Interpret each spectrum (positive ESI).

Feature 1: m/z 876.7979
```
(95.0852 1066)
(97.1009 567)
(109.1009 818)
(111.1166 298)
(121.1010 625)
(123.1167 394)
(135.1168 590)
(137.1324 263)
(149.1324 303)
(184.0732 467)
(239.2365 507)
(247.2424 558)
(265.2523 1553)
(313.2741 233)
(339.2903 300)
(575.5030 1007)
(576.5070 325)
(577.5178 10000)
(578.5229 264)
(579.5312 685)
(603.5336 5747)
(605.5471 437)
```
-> [M+NH4]+ of TG 52:2, C55H102O6 (rule-based lipid annotation). It comes off at 83.7 min.
Peaks:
  95.0852: C7H11+
  97.1009: C7H13+
  109.1009: C8H13+
  121.1010: C9H13+
  135.1168: C10H15+
  239.2365: C16H31O+
  247.2424: C18H31+
  265.2523: C18H33O+
  575.5030: C37H67O4+
  577.5178: C37H69O4+
  579.5312: C37H71O4+
  603.5336: C39H71O4+
  605.5471: C39H73O4+

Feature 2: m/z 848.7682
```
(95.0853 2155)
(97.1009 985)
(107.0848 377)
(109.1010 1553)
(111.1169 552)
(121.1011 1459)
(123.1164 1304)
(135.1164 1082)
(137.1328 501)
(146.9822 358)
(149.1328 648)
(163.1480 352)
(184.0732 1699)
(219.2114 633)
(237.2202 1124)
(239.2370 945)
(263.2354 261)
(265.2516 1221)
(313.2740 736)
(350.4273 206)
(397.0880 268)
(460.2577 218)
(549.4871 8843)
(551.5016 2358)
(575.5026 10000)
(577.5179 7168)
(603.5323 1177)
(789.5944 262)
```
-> [M+NH4]+ of TG 50:2, C53H98O6 (rule-based lipid annotation). It comes off at 84.0 min.
Peaks:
  95.0853: C7H11+
  97.1009: C7H13+
  109.1010: C8H13+
  111.1169: C8H15+
  121.1011: C9H13+
  123.1164: C9H15+
  135.1164: C10H15+
  137.1328: C10H17+
  149.1328: C11H17+
  219.2114: C16H27+
  237.2202: C16H29O+
  239.2370: C16H31O+
  265.2516: C18H33O+
  313.2740: C19H37O3+
  549.4871: C35H65O4+
  551.5016: C35H67O4+
  575.5026: C37H67O4+
  577.5179: C37H69O4+
  603.5323: C39H71O4+

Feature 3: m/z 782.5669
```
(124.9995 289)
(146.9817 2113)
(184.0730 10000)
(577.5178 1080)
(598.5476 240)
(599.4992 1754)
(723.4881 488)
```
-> The ion is C42H82NNaO8P+. Class: Glycerophospholipids. It comes off at 83.8 min.
Peaks:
  146.9817: C2H5NaO4P+
  599.4992: C37H68NaO4+

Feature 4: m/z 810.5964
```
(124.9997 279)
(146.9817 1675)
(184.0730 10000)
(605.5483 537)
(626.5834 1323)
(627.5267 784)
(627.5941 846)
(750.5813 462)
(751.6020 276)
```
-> Likely formula C46H84NO8P ([M+H]+, ion C46H85NO8P+). Class: Glycerophospholipids. It comes off at 82.9 min.
Peaks:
  184.0730: C5H15NO4P+
  605.5483: C39H73O4+
  750.5813: C44H81NO6P+ (C2H4O2 lost)

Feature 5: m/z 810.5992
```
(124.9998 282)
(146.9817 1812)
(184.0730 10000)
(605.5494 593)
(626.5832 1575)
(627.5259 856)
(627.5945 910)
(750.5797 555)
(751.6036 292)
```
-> Likely formula C46H84NO8P ([M+H]+, ion C46H85NO8P+). Class: Glycerophospholipids. It comes off at 84.0 min.
Peaks:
  184.0730: C5H15NO4P+
  605.5494: C39H73O4+
  750.5797: C44H81NO6P+ (C2H4O2 lost)

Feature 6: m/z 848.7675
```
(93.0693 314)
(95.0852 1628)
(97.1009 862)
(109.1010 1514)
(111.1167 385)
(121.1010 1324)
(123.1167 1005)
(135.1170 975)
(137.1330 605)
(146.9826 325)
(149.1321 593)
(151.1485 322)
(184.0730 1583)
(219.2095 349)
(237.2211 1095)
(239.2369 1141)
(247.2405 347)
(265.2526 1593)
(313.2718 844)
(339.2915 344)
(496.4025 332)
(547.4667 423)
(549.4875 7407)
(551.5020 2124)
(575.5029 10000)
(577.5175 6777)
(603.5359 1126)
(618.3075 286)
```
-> [M+NH4]+ of TG 50:2, C53H98O6 (rule-based lipid annotation). It comes off at 85.0 min.
Peaks:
  95.0852: C7H11+
  97.1009: C7H13+
  109.1010: C8H13+
  121.1010: C9H13+
  123.1167: C9H15+
  135.1170: C10H15+
  137.1330: C10H17+
  149.1321: C11H17+
  237.2211: C16H29O+
  239.2369: C16H31O+
  265.2526: C18H33O+
  313.2718: C19H37O3+
  549.4875: C35H65O4+
  551.5020: C35H67O4+
  575.5029: C37H67O4+
  577.5175: C37H69O4+
  603.5359: C39H71O4+

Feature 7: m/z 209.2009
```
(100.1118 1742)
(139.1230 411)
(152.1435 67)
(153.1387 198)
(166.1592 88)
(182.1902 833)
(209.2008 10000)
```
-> Likely formula C13H24N2 ([M+H]+, ion C13H25N2+). It comes off at 84.3 min.
Peaks:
  100.1118: C6H14N+
  139.1230: C8H15N2+ (C5H10 lost)
  153.1387: C9H17N2+ (C4H8 lost)
  166.1592: C11H20N+ (C2H5N lost)
  182.1902: C12H24N+ (HCN lost)
  209.2008: precursor

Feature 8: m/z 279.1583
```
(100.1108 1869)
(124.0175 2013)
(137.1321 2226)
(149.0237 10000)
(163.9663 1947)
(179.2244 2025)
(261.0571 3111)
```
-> Likely formula C16H22O4 ([M+H]+, ion C16H23O4+). Class: Benzene and substituted derivatives. It comes off at 83.5 min.
Candidates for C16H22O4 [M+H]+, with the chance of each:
  Dibutyl phthalate, CCCCOC(=O)c1ccccc1C(=O)OCCCC 0.30
  Octyl hydrogen phthalate, CCCCCCCCOC(=O)c1ccccc1C(=O)O 0.04
  Diisobutyl phthalate, CC(C)COC(=O)c1ccccc1C(=O)OCC(C)C 0.04
  something else 0.62
Peaks:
  137.1321: C10H17+
  149.0237: C8H5O3+

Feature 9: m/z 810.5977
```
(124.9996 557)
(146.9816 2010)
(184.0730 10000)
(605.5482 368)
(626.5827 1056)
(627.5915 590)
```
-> Likely formula C46H84NO8P ([M+H]+, ion C46H85NO8P+). Class: Glycerophospholipids. It comes off at 85.1 min.
Peaks:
  124.9996: C2H6O4P+
  184.0730: C5H15NO4P+
  627.5915: C39H79O5+

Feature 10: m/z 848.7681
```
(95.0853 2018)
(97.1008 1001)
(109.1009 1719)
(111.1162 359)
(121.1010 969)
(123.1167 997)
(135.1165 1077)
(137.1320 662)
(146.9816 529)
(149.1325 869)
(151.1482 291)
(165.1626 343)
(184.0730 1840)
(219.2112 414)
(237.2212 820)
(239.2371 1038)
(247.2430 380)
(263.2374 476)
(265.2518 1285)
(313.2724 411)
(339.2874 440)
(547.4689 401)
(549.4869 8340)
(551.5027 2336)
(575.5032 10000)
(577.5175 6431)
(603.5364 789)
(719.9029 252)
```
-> triacylglycerol; TG 50:2; C53H98O6; [M+NH4]+. It comes off at 82.9 min.
Peaks:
  95.0853: C7H11+
  97.1008: C7H13+
  109.1009: C8H13+
  121.1010: C9H13+
  123.1167: C9H15+
  135.1165: C10H15+
  137.1320: C10H17+
  149.1325: C11H17+
  219.2112: C16H27+
  237.2212: C16H29O+
  239.2371: C16H31O+
  263.2374: C18H31O+
  265.2518: C18H33O+
  313.2724: C19H37O3+
  339.2874: C21H39O3+
  547.4689: C35H63O4+
  549.4869: C35H65O4+
  551.5027: C35H67O4+
  575.5032: C37H67O4+
  577.5175: C37H69O4+
  603.5364: C39H71O4+

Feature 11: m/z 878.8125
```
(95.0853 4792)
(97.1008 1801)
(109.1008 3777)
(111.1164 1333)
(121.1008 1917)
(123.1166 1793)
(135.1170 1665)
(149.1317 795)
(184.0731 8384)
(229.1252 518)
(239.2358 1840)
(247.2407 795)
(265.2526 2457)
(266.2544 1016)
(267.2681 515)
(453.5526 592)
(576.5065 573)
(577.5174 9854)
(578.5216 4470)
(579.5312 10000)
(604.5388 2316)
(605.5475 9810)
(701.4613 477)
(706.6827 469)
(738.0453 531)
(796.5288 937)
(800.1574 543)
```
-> triacylglycerol; TG 52:1; C55H104O6; [M+NH4]+. It comes off at 84.6 min.
Peaks:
  95.0853: C7H11+
  97.1008: C7H13+
  109.1008: C8H13+
  111.1164: C8H15+
  121.1008: C9H13+
  123.1166: C9H15+
  135.1170: C10H15+
  149.1317: C11H17+
  239.2358: C16H31O+
  247.2407: C18H31+
  265.2526: C18H33O+
  267.2681: C18H35O+
  577.5174: C37H69O4+
  579.5312: C37H71O4+
  604.5388: C39H72O4+•
  605.5475: C39H73O4+

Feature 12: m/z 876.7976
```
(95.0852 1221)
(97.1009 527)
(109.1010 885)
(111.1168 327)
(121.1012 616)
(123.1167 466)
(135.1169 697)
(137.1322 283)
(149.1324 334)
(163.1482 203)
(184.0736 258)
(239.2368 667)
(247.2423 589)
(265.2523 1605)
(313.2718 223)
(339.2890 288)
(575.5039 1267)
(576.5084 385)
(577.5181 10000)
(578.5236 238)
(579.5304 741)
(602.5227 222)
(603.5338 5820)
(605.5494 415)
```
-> Lipid: TG 52:2 (C55H102O6, [M+NH4]+). Only the total of carbons and double bonds is known. It comes off at 85.8 min.
Peaks:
  95.0852: C7H11+
  97.1009: C7H13+
  109.1010: C8H13+
  121.1012: C9H13+
  123.1167: C9H15+
  135.1169: C10H15+
  239.2368: C16H31O+
  247.2423: C18H31+
  265.2523: C18H33O+
  575.5039: C37H67O4+
  577.5181: C37H69O4+
  603.5338: C39H71O4+
  605.5494: C39H73O4+

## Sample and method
Source: Papio anubis
MS platform: LTQ Orbitrap Velos (Thermo Scientific)
Material: fetal cardiac tissue
Title: MetaboLights MTBLS426 - GNPS Sexual dimorphism in the fetal cardiac response to maternal nutrient restriction.
Repository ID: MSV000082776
